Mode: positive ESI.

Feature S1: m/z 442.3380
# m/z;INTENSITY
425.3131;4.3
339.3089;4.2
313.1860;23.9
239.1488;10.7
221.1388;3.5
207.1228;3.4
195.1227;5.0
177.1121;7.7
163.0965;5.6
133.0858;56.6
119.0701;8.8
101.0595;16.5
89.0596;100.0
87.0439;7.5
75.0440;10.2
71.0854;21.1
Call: C21H48NO8+; most likely C21H44O8 as [M+NH4]+. No structure assigned. Class: Glycerolipids. (p = 0.97). Retention 8.9 min.
Assigned peaks: m/z 313.1860 C13H29O8+ loss of C8H19N; m/z 239.1488 C10H23O6+; m/z 195.1227 C8H19O5+; m/z 177.1121 C8H17O4+; m/z 163.0965 C7H15O4+; m/z 133.0858 C6H13O3+; m/z 119.0701 C5H11O3+; m/z 101.0595 C5H9O2+; m/z 89.0596 C4H9O2+; m/z 87.0439 C4H7O2+; m/z 75.0440 C3H7O2+; m/z 71.0854 C5H11+
Possible structures for C21H44O8 [M+NH4]+ (probability): CCCCC(CC)COCC(O)COCCOCCOCCOCCOCCO (in silico) (0.15); CCCCCCCCOCC(O)COCCOCCOCCOCCOCCO (in silico) (0.04); none of these (0.81)

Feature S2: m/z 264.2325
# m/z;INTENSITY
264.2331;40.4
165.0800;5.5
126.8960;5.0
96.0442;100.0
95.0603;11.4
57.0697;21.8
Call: C17H30NO+; most likely C17H29NO as [M+H]+. No structure assigned. (p = 0.92). Retention 8.9 min.
Assigned peaks: m/z 264.2331 C17H30NO+ precursor; m/z 96.0442 C5H6NO+ loss of C12H24; m/z 57.0697 C4H9+
Possible structures for C17H29NO [M+H]+ (probability): 2-dodecoxypyridine, CCCCCCCCCCCCOc1ccccn1 (0.50); 4-dodecoxypyridine, CCCCCCCCCCCCOc1ccncc1 (0.09); 3-dodecoxypyridine, CCCCCCCCCCCCOc1cccnc1 (0.04); none of these (0.37)

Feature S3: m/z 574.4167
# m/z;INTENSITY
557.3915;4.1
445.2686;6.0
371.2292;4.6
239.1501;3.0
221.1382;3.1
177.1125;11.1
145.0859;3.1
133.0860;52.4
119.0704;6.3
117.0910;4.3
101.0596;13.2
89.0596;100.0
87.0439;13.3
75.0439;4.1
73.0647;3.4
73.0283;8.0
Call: C27H60NO11+; most likely C27H56O11 as [M+NH4]+. No structure assigned. Class: Organooxygen compounds. (p = 0.95). Retention 9.0 min.
Assigned peaks: m/z 177.1125 C8H17O4+; m/z 133.0860 C6H13O3+; m/z 119.0704 C5H11O3+; m/z 117.0910 C6H13O2+; m/z 101.0596 C5H9O2+; m/z 89.0596 C4H9O2+; m/z 87.0439 C4H7O2+; m/z 75.0439 C3H7O2+; m/z 73.0283 C3H5O2+
Possible structures for C27H56O11 [M+NH4]+ (probability): CCCCCCCOCCOCCOCCOCCOCCOCCOCCOCCOCCOCCO (0.52); none of these (0.48)

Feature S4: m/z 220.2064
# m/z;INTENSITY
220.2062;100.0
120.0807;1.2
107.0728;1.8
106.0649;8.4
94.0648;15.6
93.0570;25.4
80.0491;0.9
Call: Composition C15H26N+; not identified further. Class: Pyridines and derivatives. (p = 1.00). Retention 9.1 min.
Assigned peaks: m/z 220.2062 C15H26N+ precursor; m/z 120.0807 C8H10N+ loss of C7H16; m/z 106.0649 C7H8N+ loss of C8H18; m/z 94.0648 C6H8N+ loss of C9H18; m/z 93.0570 C6H7N+•

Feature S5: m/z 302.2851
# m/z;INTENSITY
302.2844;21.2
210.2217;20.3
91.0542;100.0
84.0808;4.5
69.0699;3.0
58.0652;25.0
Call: Composition C21H36N+; not identified further. Class: Benzene and substituted derivatives. (p = 1.00). Retention 9.1 min.
Assigned peaks: m/z 302.2844 C21H36N+ precursor; m/z 210.2217 C14H28N+ loss of C7H8; m/z 91.0542 C7H7+; m/z 84.0808 C5H10N+; m/z 58.0652 C3H8N+

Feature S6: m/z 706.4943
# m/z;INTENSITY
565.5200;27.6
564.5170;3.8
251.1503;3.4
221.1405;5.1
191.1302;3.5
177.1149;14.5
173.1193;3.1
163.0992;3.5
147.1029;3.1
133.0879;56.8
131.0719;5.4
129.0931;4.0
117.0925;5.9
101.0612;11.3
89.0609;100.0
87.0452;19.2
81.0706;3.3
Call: Unassigned. Retention 9.1 min.

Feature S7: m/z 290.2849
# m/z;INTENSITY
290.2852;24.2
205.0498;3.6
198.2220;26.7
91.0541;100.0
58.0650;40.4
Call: Composition C20H36N+; not identified further. Class: Benzene and substituted derivatives. (p = 1.00). Retention 9.1 min.
Assigned peaks: m/z 290.2852 C20H36N+ precursor; m/z 198.2220 C13H28N+ loss of C7H8; m/z 91.0541 C7H7+ loss of C13H29N; m/z 58.0650 C3H8N+

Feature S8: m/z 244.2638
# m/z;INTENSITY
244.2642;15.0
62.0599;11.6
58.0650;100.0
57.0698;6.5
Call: C15H34NO+; most likely C15H33NO as [M+H]+. No structure assigned. (p = 0.88). Retention 9.1 min.
Assigned peaks: m/z 244.2642 C15H34NO+ precursor; m/z 62.0599 C2H8NO+ loss of C13H26; m/z 58.0650 C3H8N+ loss of C12H26O; m/z 57.0698 C4H9+ loss of C11H25NO

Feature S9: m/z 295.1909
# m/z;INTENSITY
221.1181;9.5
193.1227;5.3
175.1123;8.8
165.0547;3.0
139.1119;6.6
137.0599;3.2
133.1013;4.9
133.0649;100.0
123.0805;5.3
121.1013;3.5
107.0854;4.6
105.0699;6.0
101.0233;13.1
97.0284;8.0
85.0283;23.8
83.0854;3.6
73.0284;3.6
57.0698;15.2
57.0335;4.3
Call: Composition C17H27O4+; not identified further. (p = 0.99). Retention 9.2 min.
Assigned peaks: m/z 193.1227 C12H17O2+ loss of C5H10O2; m/z 175.1123 C12H15O+ loss of C5H12O3; m/z 139.1119 C9H15O+ loss of C8H12O3; m/z 133.1013 C10H13+ loss of C7H14O4; m/z 133.0649 C9H9O+ loss of C8H18O3; m/z 123.0805 C8H11O+ loss of C9H16O3; m/z 107.0854 C8H11+ loss of C9H16O4; m/z 105.0699 C8H9+ loss of C9H18O4; m/z 101.0233 C4H5O3+ loss of C13H22O; m/z 97.0284 C5H5O2+ loss of C12H22O2; m/z 85.0283 C4H5O2+; m/z 57.0698 C4H9+; m/z 57.0335 C3H5O+

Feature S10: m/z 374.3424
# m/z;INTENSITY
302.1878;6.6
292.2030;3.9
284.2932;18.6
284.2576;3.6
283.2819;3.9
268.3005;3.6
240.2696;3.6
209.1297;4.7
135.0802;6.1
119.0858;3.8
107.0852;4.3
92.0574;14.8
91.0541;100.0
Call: Composition C25H44NO+; not identified further. (p = 0.99). Retention 9.2 min.
Assigned peaks: m/z 135.0802 C9H11O+; m/z 107.0852 C8H11+; m/z 91.0541 C7H7+

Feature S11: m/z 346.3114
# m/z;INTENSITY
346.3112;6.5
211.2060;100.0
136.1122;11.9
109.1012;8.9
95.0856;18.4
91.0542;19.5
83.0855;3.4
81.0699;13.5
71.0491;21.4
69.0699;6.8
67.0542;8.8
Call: C23H40NO+; most likely C23H40NO as [M]+. No structure assigned. Class: Benzene and substituted derivatives. (p = 0.97). Retention 9.2 min.
Assigned peaks: m/z 346.3112 C23H40NO+ precursor; m/z 211.2060 C14H27O+ loss of C9H13N; m/z 136.1122 C9H14N+; m/z 109.1012 C8H13+; m/z 95.0856 C7H11+; m/z 91.0542 C7H7+; m/z 81.0699 C6H9+; m/z 71.0491 C4H7O+; m/z 69.0699 C5H9+; m/z 67.0542 C5H7+
Possible structures for C23H40NO [M]+ (probability): CCCCCCCCCCC(=O)CCC[N+](C)(C)Cc1ccccc1 (in silico) (0.17); none of these (0.83)

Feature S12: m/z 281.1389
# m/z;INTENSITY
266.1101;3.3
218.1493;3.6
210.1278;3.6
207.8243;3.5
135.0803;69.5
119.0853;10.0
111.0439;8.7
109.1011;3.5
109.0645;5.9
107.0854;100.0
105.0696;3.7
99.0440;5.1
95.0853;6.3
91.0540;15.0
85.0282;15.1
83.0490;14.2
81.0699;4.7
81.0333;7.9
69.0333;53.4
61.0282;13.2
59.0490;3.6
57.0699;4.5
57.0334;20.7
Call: Composition C15H21O5+; not identified further. (p = 1.00). Retention 9.2 min.
Assigned peaks: m/z 135.0803 C9H11O+ loss of C6H10O4; m/z 119.0853 C9H11+ loss of C6H10O5; m/z 111.0439 C6H7O2+ loss of C9H14O3; m/z 109.0645 C7H9O+ loss of C8H12O4; m/z 107.0854 C8H11+ loss of C7H10O5; m/z 99.0440 C5H7O2+ loss of C10H14O3; m/z 95.0853 C7H11+ loss of C8H10O5; m/z 91.0540 C7H7+ loss of C8H14O5; m/z 85.0282 C4H5O2+ loss of C11H16O3; m/z 83.0490 C5H7O+ loss of C10H14O4; m/z 81.0699 C6H9+; m/z 81.0333 C5H5O+; m/z 69.0333 C4H5O+; m/z 61.0282 C2H5O2+; m/z 57.0699 C4H9+; m/z 57.0334 C3H5O+
Possible structures for C15H22O6 [M+H-H2O]+ (probability): Cc1ccc(C2OC(CO)C(O)C(C(O)CO)O2)cc1C (0.27); Cc1ccc(C2OCC(O)C(C(O)C(O)CO)O2)cc1C (0.09); Cc1ccc(C2OCC(O)C(C(O)C(O)CO)O2)c(C)c1 (0.07); none of these (0.57)

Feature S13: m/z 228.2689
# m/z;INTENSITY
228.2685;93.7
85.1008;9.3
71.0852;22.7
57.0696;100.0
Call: Composition C15H34N+; not identified further. Class: Organonitrogen compounds. (p = 1.00). Retention 9.3 min.
Assigned peaks: m/z 228.2685 C15H34N+ precursor; m/z 85.1008 C6H13+ loss of C9H21N; m/z 71.0852 C5H11+ loss of C10H23N; m/z 57.0696 C4H9+ loss of C11H25N

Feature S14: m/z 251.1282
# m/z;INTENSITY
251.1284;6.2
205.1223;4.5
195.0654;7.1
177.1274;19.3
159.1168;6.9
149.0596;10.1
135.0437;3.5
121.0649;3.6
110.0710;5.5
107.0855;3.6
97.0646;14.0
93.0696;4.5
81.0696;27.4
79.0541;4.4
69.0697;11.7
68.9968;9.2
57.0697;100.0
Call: C14H19O4+; most likely C14H18O4 as [M+H]+. No structure assigned. (p = 0.99). Retention 9.3 min.
Assigned peaks: m/z 251.1284 C14H19O4+ precursor; m/z 205.1223 C13H17O2+ loss of CH2O2; m/z 195.0654 C10H11O4+ loss of C4H8; m/z 177.1274 C12H17O+ loss of C2H2O3; m/z 159.1168 C12H15+ loss of C2H4O4; m/z 149.0596 C9H9O2+ loss of C5H10O2; m/z 97.0646 C6H9O+ loss of C8H10O3; m/z 93.0696 C7H9+ loss of C7H10O4; m/z 81.0696 C6H9+ loss of C8H10O4; m/z 79.0541 C6H7+ loss of C8H12O4; m/z 69.0697 C5H9+ loss of C9H10O4; m/z 68.9968 C3HO2+ loss of C11H18O2; m/z 57.0697 C4H9+ loss of C10H10O4
Possible structures for C14H18O4 [M+H]+ (probability): 3,6-ditert-butylfuro[3,2-b]furan-2,5-dione, CC(C)(C)C1=C2OC(=O)C(C(C)(C)C)=C2OC1=O (0.10); 1,4-ditert-butylfuro[3,4-c]furan-3,6-dione, CC(C)(C)C1=C2C(=O)OC(C(C)(C)C)=C2C(=O)O1 (0.07); C=CC1(C)COC(=O)C12OC(C(C)CC)=CC2=O (0.06); none of these (0.77)

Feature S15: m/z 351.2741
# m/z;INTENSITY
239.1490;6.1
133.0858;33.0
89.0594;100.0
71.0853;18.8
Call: C18H39O6+; most likely C18H38O6 as [M+H]+. No structure assigned. Class: Organooxygen compounds. (p = 0.99). Retention 9.3 min.
Assigned peaks: m/z 239.1490 C10H23O6+ loss of C8H16; m/z 133.0858 C6H13O3+; m/z 89.0594 C4H9O2+; m/z 71.0853 C5H11+
Possible structures for C18H38O6 [M+H]+ (probability): 3,6,9,12,15-Pentaoxatricosan-1-ol, CCCCCCCCOCCOCCOCCOCCOCCO (0.50); CCCCCC(CC)OCCOCCOCCOCCOCCO (0.04); none of these (0.46)

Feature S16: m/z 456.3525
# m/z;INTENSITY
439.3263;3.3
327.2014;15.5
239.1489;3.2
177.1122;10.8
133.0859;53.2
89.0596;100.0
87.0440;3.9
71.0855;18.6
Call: C22H50NO8+; most likely C22H46O8 as [M+NH4]+. No structure assigned. Class: Organooxygen compounds. (p = 1.00). Retention 9.3 min.
Assigned peaks: m/z 327.2014 C14H31O8+ loss of C8H19N; m/z 177.1122 C8H17O4+; m/z 133.0859 C6H13O3+; m/z 89.0596 C4H9O2+; m/z 71.0855 C5H11+
Possible structures for C22H46O8 [M+NH4]+ (probability): CCCCCCCCOCCOCCOCCOCCOCCOCCOCCO (0.47); CCCCC(CC)COCCOCCOCCOCCOCCOCCOCCO (0.09); none of these (0.44)

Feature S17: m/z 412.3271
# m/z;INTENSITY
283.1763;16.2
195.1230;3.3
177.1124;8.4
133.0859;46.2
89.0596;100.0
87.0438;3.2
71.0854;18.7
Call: C20H46NO7+; most likely C20H42O7 as [M+NH4]+. No structure assigned. Class: Organooxygen compounds. (p = 0.98). Retention 9.3 min.
Assigned peaks: m/z 177.1124 C8H17O4+; m/z 133.0859 C6H13O3+; m/z 89.0596 C4H9O2+; m/z 71.0854 C5H11+
Possible structures for C20H42O7 [M+NH4]+ (probability): CCCCCCCCOCCOCCOCCOCCOCCOCCO (0.47); CCCCC(CC)COCCOCCOCCOCCOCCOCCO (0.04); none of these (0.49)

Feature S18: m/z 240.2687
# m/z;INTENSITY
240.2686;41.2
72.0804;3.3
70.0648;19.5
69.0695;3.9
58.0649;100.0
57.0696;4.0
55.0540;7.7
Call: Composition C16H34N+; not identified further. (p = 1.00). Retention 9.3 min.
Assigned peaks: m/z 240.2686 C16H34N+ precursor; m/z 70.0648 C4H8N+ loss of C12H26; m/z 58.0649 C3H8N+ loss of C13H26; m/z 57.0696 C4H9+ loss of C12H25N; m/z 55.0540 C4H7+ loss of C12H27N

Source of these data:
Organism or sample type: Escherichia coli
Instrument: Orbitrap ID-X
Method: Orbitrap ID-X LC-MS/MS
Extract: butanol
Dataset: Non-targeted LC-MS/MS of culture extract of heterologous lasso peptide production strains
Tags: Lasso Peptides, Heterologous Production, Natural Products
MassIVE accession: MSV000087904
